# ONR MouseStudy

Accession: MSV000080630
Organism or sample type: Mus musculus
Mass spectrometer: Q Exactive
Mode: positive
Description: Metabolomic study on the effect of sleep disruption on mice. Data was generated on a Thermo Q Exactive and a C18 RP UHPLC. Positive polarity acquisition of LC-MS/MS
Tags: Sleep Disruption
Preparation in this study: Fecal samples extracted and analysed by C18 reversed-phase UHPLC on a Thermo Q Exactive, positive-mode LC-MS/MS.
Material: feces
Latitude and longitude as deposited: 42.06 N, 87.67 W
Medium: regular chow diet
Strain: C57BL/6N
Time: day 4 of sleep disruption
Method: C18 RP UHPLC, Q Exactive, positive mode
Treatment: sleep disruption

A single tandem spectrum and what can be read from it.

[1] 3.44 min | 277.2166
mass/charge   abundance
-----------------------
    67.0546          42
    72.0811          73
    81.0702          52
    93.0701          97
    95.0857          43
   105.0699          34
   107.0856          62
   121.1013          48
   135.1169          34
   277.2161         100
Composition C18H29O2+; not identified further. Estimated probability 1.00.
